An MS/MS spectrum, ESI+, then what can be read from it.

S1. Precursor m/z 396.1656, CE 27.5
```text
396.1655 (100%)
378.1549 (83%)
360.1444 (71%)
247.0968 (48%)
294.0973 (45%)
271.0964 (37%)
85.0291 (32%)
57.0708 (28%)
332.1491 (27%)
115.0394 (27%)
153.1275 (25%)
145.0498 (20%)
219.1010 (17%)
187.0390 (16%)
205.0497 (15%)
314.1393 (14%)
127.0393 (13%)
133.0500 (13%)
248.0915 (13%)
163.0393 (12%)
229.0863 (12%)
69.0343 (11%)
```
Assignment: The ion is C19H26NO8+. (p = 0.99).

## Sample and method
Source given for the study: Biancaea decapetala
Mass spectrometer: Q Exactive
Data set: Reference metabolome of Biancaea decapetala, several tissues, redundant spectra removed
